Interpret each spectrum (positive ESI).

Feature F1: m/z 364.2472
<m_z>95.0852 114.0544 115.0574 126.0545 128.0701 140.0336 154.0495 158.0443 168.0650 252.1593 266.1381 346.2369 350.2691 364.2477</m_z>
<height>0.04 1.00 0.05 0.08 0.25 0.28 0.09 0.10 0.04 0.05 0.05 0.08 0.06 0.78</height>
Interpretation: Composition C21H34NO4+; not identified further. Elutes at 12.1 min.
Peaks: 95.0852 = C7H11+; 114.0544 = C5H8NO2+; 126.0545 = C6H8NO2+; 128.0701 = C6H10NO2+; 140.0336 = C6H6NO3+; 154.0495 = C7H8NO3+; 158.0443 = C6H8NO4+; 252.1593 = C14H22NO3+ (loss of C7H12O); 266.1381 = C14H20NO4+ (loss of C7H14); 346.2369 = C21H32NO3+ (loss of H2O); 364.2477 = precursor

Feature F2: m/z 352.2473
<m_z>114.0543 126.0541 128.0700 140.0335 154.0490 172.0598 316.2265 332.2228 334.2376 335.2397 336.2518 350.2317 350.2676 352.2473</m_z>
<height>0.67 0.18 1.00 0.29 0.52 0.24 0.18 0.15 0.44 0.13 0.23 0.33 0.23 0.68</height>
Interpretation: Ion C20H34NO4+, likely [M+H]+ of C20H33NO4; structure open. Elutes at 12.1 min.
Peaks: 114.0543 = C5H8NO2+; 126.0541 = C6H8NO2+; 128.0700 = C6H10NO2+; 140.0335 = C6H6NO3+; 154.0490 = C7H8NO3+ (loss of C13H26O); 172.0598 = C7H10NO4+ (loss of C13H24); 316.2265 = C20H30NO2+ (loss of 2 H2O); 334.2376 = C20H32NO3+ (loss of H2O); 352.2473 = precursor

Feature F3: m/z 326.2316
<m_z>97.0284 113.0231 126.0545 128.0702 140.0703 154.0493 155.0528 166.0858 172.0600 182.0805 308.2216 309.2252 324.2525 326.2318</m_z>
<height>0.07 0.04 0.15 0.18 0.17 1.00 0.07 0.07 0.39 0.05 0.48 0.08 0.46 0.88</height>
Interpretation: Ion C18H32NO4+, likely [M+H]+ of C18H31NO4; structure open. Elutes at 12.1 min.
Peaks: 97.0284 = C5H5O2+; 113.0231 = C5H5O3+; 126.0545 = C6H8NO2+; 128.0702 = C6H10NO2+ (loss of C12H22O2); 140.0703 = C7H10NO2+ (loss of C11H22O2); 154.0493 = C7H8NO3+ (loss of C11H24O); 166.0858 = C9H12NO2+ (loss of C9H20O2); 172.0600 = C7H10NO4+ (loss of C11H22); 182.0805 = C9H12NO3+ (loss of C9H20O); 308.2216 = C18H30NO3+ (loss of H2O); 326.2318 = precursor

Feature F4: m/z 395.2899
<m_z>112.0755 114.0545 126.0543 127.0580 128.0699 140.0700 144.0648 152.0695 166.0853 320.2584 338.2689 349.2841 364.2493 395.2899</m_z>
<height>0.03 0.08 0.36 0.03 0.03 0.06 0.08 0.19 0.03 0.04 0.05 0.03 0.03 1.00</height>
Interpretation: Composition C22H39N2O4+; not identified further. Elutes at 12.1 min.
Peaks: 112.0755 = C6H10NO+; 114.0545 = C5H8NO2+; 126.0543 = C6H8NO2+; 128.0699 = C6H10NO2+; 140.0700 = C7H10NO2+; 144.0648 = C6H10NO3+; 166.0853 = C9H12NO2+; 320.2584 = C20H34NO2+ (loss of C2H5NO2); 338.2689 = C20H36NO3+ (loss of C2H3NO); 349.2841 = C21H37N2O2+ (loss of CH2O2); 364.2493 = C21H34NO4+ (loss of CH5N); 395.2899 = precursor

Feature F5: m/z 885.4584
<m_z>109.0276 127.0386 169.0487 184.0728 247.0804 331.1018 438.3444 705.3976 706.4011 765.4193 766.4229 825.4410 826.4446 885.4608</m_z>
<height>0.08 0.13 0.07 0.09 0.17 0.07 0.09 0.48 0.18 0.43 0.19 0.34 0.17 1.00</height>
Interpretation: Ion C46H70NaO15+, likely [M+Na]+ of C46H70O15; structure open. Elutes at 12.2 min.
Peaks: 109.0276 = C6H5O2+; 127.0386 = C6H7O3+; 169.0487 = C8H9O4+; 184.0728 = C9H12O4+•; 247.0804 = C10H15O7+; 438.3444 = C28H47NaO2+•; 705.3976 = C40H58NaO9+ (loss of C6H12O6); 885.4608 = precursor

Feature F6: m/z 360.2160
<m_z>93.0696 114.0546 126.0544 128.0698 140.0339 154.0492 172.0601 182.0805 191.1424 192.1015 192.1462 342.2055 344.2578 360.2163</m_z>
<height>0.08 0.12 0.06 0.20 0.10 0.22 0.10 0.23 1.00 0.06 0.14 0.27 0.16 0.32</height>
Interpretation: Composition C21H30NO4+; not identified further. Elutes at 12.3 min.
Peaks: 93.0696 = C7H9+; 114.0546 = C5H8NO2+; 126.0544 = C6H8NO2+; 128.0698 = C6H10NO2+; 140.0339 = C6H6NO3+; 154.0492 = C7H8NO3+; 172.0601 = C7H10NO4+ (loss of C14H20); 182.0805 = C9H12NO3+ (loss of C12H18O); 191.1424 = C13H19O+ (loss of C8H11NO3); 192.1015 = C11H14NO2+ (loss of C10H16O2); 342.2055 = C21H28NO3+ (loss of H2O); 360.2163 = precursor

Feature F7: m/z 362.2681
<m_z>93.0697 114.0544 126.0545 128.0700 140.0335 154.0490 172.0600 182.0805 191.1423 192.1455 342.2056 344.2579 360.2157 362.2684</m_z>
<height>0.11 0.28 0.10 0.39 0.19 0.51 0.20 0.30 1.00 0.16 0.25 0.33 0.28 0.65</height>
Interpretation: Composition C22H36NO3+; not identified further. Elutes at 12.3 min.
Peaks: 93.0697 = C7H9+; 114.0544 = C5H8NO2+; 126.0545 = C6H8NO2+; 128.0700 = C6H10NO2+; 140.0335 = C6H6NO3+; 154.0490 = C7H8NO3+; 182.0805 = C9H12NO3+ (loss of C13H24); 191.1423 = C13H19O+ (loss of C9H17NO2); 344.2579 = C22H34NO2+ (loss of H2O); 362.2684 = precursor

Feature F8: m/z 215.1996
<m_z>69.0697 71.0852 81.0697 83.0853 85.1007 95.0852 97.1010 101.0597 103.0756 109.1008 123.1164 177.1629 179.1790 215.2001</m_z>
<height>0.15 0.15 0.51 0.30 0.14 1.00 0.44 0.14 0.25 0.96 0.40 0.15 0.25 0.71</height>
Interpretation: Ion C13H27O2+, likely [M+H]+ of C13H26O2; structure open. Elutes at 12.3 min.
Peaks: 69.0697 = C5H9+ (loss of C8H18O2); 71.0852 = C5H11+ (loss of C8H16O2); 81.0697 = C6H9+ (loss of C7H18O2); 83.0853 = C6H11+ (loss of C7H16O2); 85.1007 = C6H13+ (loss of C7H14O2); 95.0852 = C7H11+ (loss of C6H16O2); 97.1010 = C7H13+ (loss of C6H14O2); 101.0597 = C5H9O2+ (loss of C8H18); 103.0756 = C5H11O2+ (loss of C8H16); 109.1008 = C8H13+ (loss of C5H14O2); 179.1790 = C13H23+ (loss of 2 H2O); 215.2001 = precursor

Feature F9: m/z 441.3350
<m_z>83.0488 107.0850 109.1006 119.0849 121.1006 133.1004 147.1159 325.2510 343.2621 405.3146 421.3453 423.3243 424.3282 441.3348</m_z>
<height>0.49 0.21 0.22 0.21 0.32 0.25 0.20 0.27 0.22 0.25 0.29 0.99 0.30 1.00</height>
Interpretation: Ion C29H45O3+, likely [M+H]+ of C29H44O3; structure open. Elutes at 12.4 min.
Peaks: 83.0488 = C5H7O+; 107.0850 = C8H11+; 109.1006 = C8H13+; 119.0849 = C9H11+; 121.1006 = C9H13+; 133.1004 = C10H13+; 147.1159 = C11H15+; 325.2510 = C23H33O+ (loss of C6H12O2); 343.2621 = C23H35O2+ (loss of C6H10O); 405.3146 = C29H41O+ (loss of 2 H2O); 423.3243 = C29H43O2+ (loss of H2O); 441.3348 = precursor

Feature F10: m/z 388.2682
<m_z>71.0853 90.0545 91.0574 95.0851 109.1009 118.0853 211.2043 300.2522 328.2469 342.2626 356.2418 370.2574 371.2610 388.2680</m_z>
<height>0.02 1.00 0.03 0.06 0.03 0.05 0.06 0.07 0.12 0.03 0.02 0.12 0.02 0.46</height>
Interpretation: Ion C20H38NO6+, likely [M+H]+ of C20H37NO6; structure open. Elutes at 12.5 min.
Peaks: 90.0545 = C3H8NO2+; 95.0851 = C7H11+; 118.0853 = C5H12NO2+; 211.2043 = C14H27O+ (loss of C6H11NO5); 300.2522 = C17H34NO3+ (loss of C3H4O3); 328.2469 = C18H34NO4+ (loss of C2H4O2); 370.2574 = C20H36NO5+ (loss of H2O); 388.2680 = precursor

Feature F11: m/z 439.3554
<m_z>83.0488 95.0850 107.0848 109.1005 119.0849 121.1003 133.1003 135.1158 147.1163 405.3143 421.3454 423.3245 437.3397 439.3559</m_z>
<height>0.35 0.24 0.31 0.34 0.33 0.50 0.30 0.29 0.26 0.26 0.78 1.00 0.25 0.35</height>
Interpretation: Composition C30H47O2+; not identified further. Elutes at 12.5 min.
Peaks: 83.0488 = C5H7O+; 95.0850 = C7H11+; 107.0848 = C8H11+; 109.1005 = C8H13+; 119.0849 = C9H11+; 121.1003 = C9H13+; 133.1003 = C10H13+; 135.1158 = C10H15+; 147.1163 = C11H15+; 405.3143 = C29H41O+ (loss of CH6O); 421.3454 = C30H45O+ (loss of H2O); 423.3245 = C29H43O2+ (loss of CH4); 439.3559 = precursor

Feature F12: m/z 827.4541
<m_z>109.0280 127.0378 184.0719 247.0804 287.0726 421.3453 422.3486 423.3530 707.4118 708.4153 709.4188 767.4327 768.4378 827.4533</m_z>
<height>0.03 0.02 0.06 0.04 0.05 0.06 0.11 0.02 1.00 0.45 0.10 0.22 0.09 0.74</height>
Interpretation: Ion C44H68NaO13+, likely [M+Na]+ of C44H68O13; structure open. Elutes at 12.6 min.
Peaks: 287.0726 = C10H16NaO8+; 767.4327 = C42H64NaO11+ (loss of C2H4O2); 827.4533 = precursor

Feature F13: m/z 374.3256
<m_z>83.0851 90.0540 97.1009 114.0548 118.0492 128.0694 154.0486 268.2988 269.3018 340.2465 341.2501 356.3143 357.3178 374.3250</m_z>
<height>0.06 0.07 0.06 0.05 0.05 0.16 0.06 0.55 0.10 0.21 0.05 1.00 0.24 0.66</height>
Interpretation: Ion C21H44NO4+, likely [M+H]+ of C21H43NO4; structure open. Elutes at 12.6 min.
Peaks: 83.0851 = C6H11+; 90.0540 = C3H8NO2+; 97.1009 = C7H13+; 114.0548 = C5H8NO2+; 118.0492 = C4H8NO3+; 268.2988 = C18H38N+ (loss of C3H6O4); 356.3143 = C21H42NO3+ (loss of H2O); 374.3250 = precursor

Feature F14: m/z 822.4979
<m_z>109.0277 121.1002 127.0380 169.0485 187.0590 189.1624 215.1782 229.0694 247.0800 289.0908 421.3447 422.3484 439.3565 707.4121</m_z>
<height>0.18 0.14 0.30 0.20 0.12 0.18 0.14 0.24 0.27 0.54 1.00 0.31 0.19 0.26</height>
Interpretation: Ion C44H72NO13+, likely [M+NH4]+ of C44H68O13; structure open. Elutes at 12.6 min.
Peaks: 109.0277 = C6H5O2+; 121.1002 = C9H13+; 127.0380 = C6H7O3+; 169.0485 = C8H9O4+; 187.0590 = C8H11O5+; 215.1782 = C16H23+; 229.0694 = C10H13O6+; 247.0800 = C10H15O7+; 289.0908 = C12H17O8+; 421.3447 = C30H45O+; 439.3565 = C30H47O2+; 707.4121 = C42H59O9+ (loss of C2H13NO4)

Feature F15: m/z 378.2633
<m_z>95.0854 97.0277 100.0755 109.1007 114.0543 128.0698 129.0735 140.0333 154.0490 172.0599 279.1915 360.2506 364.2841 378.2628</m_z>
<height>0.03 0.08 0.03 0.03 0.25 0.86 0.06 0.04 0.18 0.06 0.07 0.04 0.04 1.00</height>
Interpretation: Composition C22H36NO4+; not identified further. Elutes at 12.9 min.
Peaks: 97.0277 = C5H5O2+; 114.0543 = C5H8NO2+; 128.0698 = C6H10NO2+; 140.0333 = C6H6NO3+; 154.0490 = C7H8NO3+; 172.0599 = C7H10NO4+; 378.2628 = precursor

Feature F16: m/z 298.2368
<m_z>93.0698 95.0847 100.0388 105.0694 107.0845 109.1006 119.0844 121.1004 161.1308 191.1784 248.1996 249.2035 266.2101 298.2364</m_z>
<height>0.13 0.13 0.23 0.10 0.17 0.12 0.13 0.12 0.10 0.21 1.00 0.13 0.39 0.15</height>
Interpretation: Ion C17H32NO3+, likely [M+H]+ of C17H31NO3; structure open. Elutes at 13.0 min.
Peaks: 93.0698 = C7H9+; 95.0847 = C7H11+; 100.0388 = C4H6NO2+ (loss of C13H26O); 105.0694 = C8H9+ (loss of C9H23NO3); 107.0845 = C8H11+ (loss of C9H21NO3); 109.1006 = C8H13+ (loss of C9H19NO3); 121.1004 = C9H13+ (loss of C8H19NO3); 191.1784 = C14H23+ (loss of C3H9NO3); 248.1996 = C16H26NO+ (loss of CH6O2); 266.2101 = C16H28NO2+ (loss of CH4O); 298.2364 = precursor

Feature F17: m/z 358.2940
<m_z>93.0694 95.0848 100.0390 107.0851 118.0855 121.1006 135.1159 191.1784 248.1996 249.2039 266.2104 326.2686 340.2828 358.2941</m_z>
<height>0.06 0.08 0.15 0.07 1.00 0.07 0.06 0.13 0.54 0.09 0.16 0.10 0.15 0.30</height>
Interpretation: Composition C20H40NO4+; not identified further. Elutes at 13.0 min.
Peaks: 93.0694 = C7H9+; 95.0848 = C7H11+; 100.0390 = C4H6NO2+; 107.0851 = C8H11+; 118.0855 = C5H12NO2+; 121.1006 = C9H13+; 135.1159 = C10H15+; 191.1784 = C14H23+ (loss of C6H17NO4); 326.2686 = C19H36NO3+ (loss of CH4O); 340.2828 = C20H38NO3+ (loss of H2O); 358.2941 = precursor

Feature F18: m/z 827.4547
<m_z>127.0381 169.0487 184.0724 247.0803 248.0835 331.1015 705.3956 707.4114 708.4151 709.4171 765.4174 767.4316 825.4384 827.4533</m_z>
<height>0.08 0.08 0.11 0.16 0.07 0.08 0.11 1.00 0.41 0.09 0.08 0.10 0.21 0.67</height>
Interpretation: Ion C44H68NaO13+, likely [M+Na]+ of C44H68O13; structure open. Elutes at 13.1 min.
Peaks: 127.0381 = C6H7O3+; 169.0487 = C8H9O4+; 184.0724 = C9H12O4+•; 247.0803 = C10H15O7+; 767.4316 = C42H64NaO11+ (loss of C2H4O2); 827.4533 = precursor

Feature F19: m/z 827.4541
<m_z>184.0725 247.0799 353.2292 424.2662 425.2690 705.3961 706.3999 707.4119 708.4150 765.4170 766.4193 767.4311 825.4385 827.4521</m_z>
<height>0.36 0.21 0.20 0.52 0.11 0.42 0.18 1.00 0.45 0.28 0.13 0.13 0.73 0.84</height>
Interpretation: Unknown. Elutes at 13.1 min.

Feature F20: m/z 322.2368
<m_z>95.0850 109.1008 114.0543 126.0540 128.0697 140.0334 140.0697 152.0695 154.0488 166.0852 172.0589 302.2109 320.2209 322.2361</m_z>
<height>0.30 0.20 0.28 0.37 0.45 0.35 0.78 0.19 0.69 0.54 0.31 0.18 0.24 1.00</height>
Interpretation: Composition C19H32NO3+; not identified further. Elutes at 13.2 min.
Peaks: 95.0850 = C7H11+; 109.1008 = C8H13+; 114.0543 = C5H8NO2+; 126.0540 = C6H8NO2+ (loss of C13H24O); 128.0697 = C6H10NO2+ (loss of C13H22O); 140.0334 = C6H6NO3+ (loss of C13H26); 140.0697 = C7H10NO2+ (loss of C12H22O); 152.0695 = C8H10NO2+ (loss of C11H22O); 154.0488 = C7H8NO3+ (loss of C12H24); 166.0852 = C9H12NO2+ (loss of C10H20O); 322.2361 = precursor

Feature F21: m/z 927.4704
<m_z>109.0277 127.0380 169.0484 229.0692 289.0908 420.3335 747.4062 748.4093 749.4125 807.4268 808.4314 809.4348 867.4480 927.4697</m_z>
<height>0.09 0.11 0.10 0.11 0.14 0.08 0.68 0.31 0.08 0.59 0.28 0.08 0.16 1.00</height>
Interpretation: Ion C48H72NaO16+, likely [M+Na]+ of C48H72O16; structure open. Elutes at 13.2 min.
Peaks: 109.0277 = C6H5O2+; 127.0380 = C6H7O3+; 747.4062 = C42H60NaO10+ (loss of C6H12O6); 867.4480 = C46H68NaO14+ (loss of C2H4O2); 927.4697 = precursor

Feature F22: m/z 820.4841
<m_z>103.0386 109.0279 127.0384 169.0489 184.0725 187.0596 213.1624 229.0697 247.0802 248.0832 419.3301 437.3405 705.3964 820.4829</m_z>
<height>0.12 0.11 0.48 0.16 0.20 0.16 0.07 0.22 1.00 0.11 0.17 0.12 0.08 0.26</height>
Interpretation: Ion C44H70NO13+, likely [M+NH4]+ of C44H66O13; structure open. Elutes at 13.3 min.
Peaks: 103.0386 = C4H7O3+; 109.0279 = C6H5O2+; 127.0384 = C6H7O3+; 169.0489 = C8H9O4+; 184.0725 = C9H12O4+•; 187.0596 = C8H11O5+; 229.0697 = C10H13O6+; 247.0802 = C10H15O7+; 419.3301 = C30H43O+; 437.3405 = C30H45O2+; 705.3964 = C42H57O9+ (loss of C2H13NO4); 820.4829 = precursor

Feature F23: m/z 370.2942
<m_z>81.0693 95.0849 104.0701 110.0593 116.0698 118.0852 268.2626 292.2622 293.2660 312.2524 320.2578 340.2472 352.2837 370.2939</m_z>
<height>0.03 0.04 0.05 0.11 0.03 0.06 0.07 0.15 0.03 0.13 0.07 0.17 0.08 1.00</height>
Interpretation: Composition C21H40NO4+; not identified further. Elutes at 13.3 min.
Peaks: 81.0693 = C6H9+; 95.0849 = C7H11+; 104.0701 = C4H10NO2+; 110.0593 = C6H8NO+; 116.0698 = C5H10NO2+; 118.0852 = C5H12NO2+; 268.2626 = C17H34NO+ (loss of C4H6O3); 292.2622 = C19H34NO+ (loss of C2H6O3); 312.2524 = C18H34NO3+ (loss of C3H6O); 320.2578 = C20H34NO2+ (loss of CH6O2); 340.2472 = C19H34NO4+ (loss of C2H6); 352.2837 = C21H38NO3+ (loss of H2O); 370.2939 = precursor

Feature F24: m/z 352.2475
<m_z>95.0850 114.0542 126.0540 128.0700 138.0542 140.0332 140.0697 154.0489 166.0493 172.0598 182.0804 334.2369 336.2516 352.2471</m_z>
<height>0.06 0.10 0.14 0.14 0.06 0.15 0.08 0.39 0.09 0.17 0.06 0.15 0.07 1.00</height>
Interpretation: Ion C20H34NO4+, likely [M+H]+ of C20H33NO4; structure open. Elutes at 13.3 min.
Peaks: 95.0850 = C7H11+; 114.0542 = C5H8NO2+; 126.0540 = C6H8NO2+; 128.0700 = C6H10NO2+; 138.0542 = C7H8NO2+; 140.0697 = C7H10NO2+; 154.0489 = C7H8NO3+ (loss of C13H26O); 166.0493 = C8H8NO3+ (loss of C12H26O); 172.0598 = C7H10NO4+ (loss of C13H24); 182.0804 = C9H12NO3+ (loss of C11H22O); 334.2369 = C20H32NO3+ (loss of H2O); 352.2471 = precursor

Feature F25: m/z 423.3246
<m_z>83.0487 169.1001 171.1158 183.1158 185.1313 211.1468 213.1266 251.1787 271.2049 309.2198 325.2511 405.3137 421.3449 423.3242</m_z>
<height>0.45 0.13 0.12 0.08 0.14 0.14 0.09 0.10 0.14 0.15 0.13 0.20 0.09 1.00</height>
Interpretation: Ion formula probably C29H43O2+. Elutes at 13.4 min.
Peaks: 83.0487 = C5H7O+; 169.1001 = C13H13+; 171.1158 = C13H15+; 183.1158 = C14H15+; 211.1468 = C16H19+; 213.1266 = C15H17O+; 251.1787 = C19H23+ (loss of C10H20O2); 271.2049 = C19H27O+ (loss of C10H16O); 309.2198 = C22H29O+ (loss of C7H14O); 325.2511 = C23H33O+ (loss of C6H10O); 405.3137 = C29H41O+ (loss of H2O); 423.3242 = precursor

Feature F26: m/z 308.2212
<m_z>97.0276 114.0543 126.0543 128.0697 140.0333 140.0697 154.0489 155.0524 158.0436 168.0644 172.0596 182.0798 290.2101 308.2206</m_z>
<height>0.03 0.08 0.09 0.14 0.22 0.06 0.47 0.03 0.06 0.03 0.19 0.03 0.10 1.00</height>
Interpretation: Composition C18H30NO3+; not identified further. Elutes at 13.4 min.
Peaks: 97.0276 = C5H5O2+; 114.0543 = C5H8NO2+ (loss of C13H22O); 126.0543 = C6H8NO2+ (loss of C12H22O); 128.0697 = C6H10NO2+ (loss of C12H20O); 140.0333 = C6H6NO3+ (loss of C12H24); 140.0697 = C7H10NO2+ (loss of C11H20O); 154.0489 = C7H8NO3+ (loss of C11H22); 290.2101 = C18H28NO2+ (loss of H2O); 308.2206 = precursor

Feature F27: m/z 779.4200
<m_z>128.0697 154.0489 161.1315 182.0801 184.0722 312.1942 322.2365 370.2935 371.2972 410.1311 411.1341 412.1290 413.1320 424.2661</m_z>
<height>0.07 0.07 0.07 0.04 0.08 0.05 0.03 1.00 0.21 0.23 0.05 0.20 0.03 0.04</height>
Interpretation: No annotation. Elutes at 13.5 min.

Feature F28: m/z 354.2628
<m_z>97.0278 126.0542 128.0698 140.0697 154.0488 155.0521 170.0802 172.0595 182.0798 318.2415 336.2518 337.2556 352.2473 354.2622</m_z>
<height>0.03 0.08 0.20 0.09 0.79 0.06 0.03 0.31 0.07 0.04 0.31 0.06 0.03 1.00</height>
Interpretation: Ion C20H36NO4+, likely [M+H]+ of C20H35NO4; structure open. Elutes at 13.5 min.
Peaks: 97.0278 = C5H5O2+; 126.0542 = C6H8NO2+; 128.0698 = C6H10NO2+; 140.0697 = C7H10NO2+; 154.0488 = C7H8NO3+; 172.0595 = C7H10NO4+ (loss of C13H26); 318.2415 = C20H32NO2+ (loss of 2 H2O); 336.2518 = C20H34NO3+ (loss of H2O); 354.2622 = precursor

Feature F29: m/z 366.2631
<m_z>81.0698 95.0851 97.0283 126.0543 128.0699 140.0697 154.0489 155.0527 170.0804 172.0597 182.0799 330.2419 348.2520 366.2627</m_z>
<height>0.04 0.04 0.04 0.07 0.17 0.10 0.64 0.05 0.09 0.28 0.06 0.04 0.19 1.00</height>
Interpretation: Composition C21H36NO4+; not identified further. Elutes at 13.6 min.
Peaks: 81.0698 = C6H9+; 95.0851 = C7H11+; 97.0283 = C5H5O2+; 126.0543 = C6H8NO2+; 128.0699 = C6H10NO2+; 140.0697 = C7H10NO2+; 154.0489 = C7H8NO3+; 170.0804 = C8H12NO3+ (loss of C13H24O); 172.0597 = C7H10NO4+ (loss of C14H26); 330.2419 = C21H32NO2+ (loss of 2 H2O); 348.2520 = C21H34NO3+ (loss of H2O); 366.2627 = precursor

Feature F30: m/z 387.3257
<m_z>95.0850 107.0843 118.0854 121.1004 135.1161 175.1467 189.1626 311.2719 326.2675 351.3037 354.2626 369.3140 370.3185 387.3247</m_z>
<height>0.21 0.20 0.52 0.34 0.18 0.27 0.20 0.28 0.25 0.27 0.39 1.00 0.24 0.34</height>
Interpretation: Composition C26H43O2+; not identified further. Elutes at 13.7 min.
Peaks: 95.0850 = C7H11+; 121.1004 = C9H13+; 135.1161 = C10H15+; 189.1626 = C14H21+ (loss of C12H22O2); 311.2719 = C23H35+ (loss of C3H8O2); 351.3037 = C26H39+ (loss of 2 H2O); 369.3140 = C26H41O+ (loss of H2O); 387.3247 = precursor

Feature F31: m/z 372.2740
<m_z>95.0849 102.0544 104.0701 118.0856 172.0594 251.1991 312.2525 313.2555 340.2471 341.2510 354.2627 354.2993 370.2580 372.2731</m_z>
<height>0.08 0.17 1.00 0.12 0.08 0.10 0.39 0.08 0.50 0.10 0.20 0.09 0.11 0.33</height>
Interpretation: Ion C20H38NO5+, likely [M+H]+ of C20H37NO5; structure open. Elutes at 13.8 min.
Peaks: 95.0849 = C7H11+; 102.0544 = C4H8NO2+; 104.0701 = C4H10NO2+; 118.0856 = C5H12NO2+; 172.0594 = C7H10NO4+; 251.1991 = C16H27O2+ (loss of C4H11NO3); 312.2525 = C18H34NO3+ (loss of C2H4O2); 340.2471 = C19H34NO4+ (loss of CH4O); 354.2627 = C20H36NO4+ (loss of H2O); 372.2731 = precursor

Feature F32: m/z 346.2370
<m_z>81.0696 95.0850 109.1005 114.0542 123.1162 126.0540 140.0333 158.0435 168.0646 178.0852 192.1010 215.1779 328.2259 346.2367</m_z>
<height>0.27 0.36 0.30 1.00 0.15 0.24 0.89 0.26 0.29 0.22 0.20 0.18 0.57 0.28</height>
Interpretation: Ion C21H32NO3+, likely [M+H]+ of C21H31NO3; structure open. Elutes at 13.8 min.
Peaks: 81.0696 = C6H9+; 95.0850 = C7H11+; 109.1005 = C8H13+; 114.0542 = C5H8NO2+; 123.1162 = C9H15+; 126.0540 = C6H8NO2+; 140.0333 = C6H6NO3+; 168.0646 = C8H10NO3+ (loss of C13H22); 178.0852 = C10H12NO2+ (loss of C11H20O); 192.1010 = C11H14NO2+ (loss of C10H18O); 328.2259 = C21H30NO2+ (loss of H2O); 346.2367 = precursor

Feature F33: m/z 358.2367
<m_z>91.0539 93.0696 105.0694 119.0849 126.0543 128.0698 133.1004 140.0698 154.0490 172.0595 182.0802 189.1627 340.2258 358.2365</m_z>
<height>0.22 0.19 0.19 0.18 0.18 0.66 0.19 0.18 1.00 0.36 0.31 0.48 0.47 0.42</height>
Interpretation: Composition C22H32NO3+; not identified further. Elutes at 13.8 min.
Peaks: 91.0539 = C7H7+; 93.0696 = C7H9+; 105.0694 = C8H9+; 119.0849 = C9H11+; 126.0543 = C6H8NO2+; 128.0698 = C6H10NO2+; 133.1004 = C10H13+; 140.0698 = C7H10NO2+; 154.0490 = C7H8NO3+; 182.0802 = C9H12NO3+ (loss of C13H20); 189.1627 = C14H21+ (loss of C8H11NO3); 340.2258 = C22H30NO2+ (loss of H2O); 358.2365 = precursor

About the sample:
Source: Melophlus (sponge)
Study design: Marine sponges of many genera from several tropical locations were profiled by LC-MS/MS to study bromotyrosine alkaloids and their link to the microbiome. The design is observational, comparing sponge genera, with technical replicate injections per specimen.
Sample: setting: Guam; method: C18 reversed phase, positive ESI, Bruker ImpactII Qq-TOF; material: frozen sponge tissue; extract: dichloromethane-methanol (1:1)
Study: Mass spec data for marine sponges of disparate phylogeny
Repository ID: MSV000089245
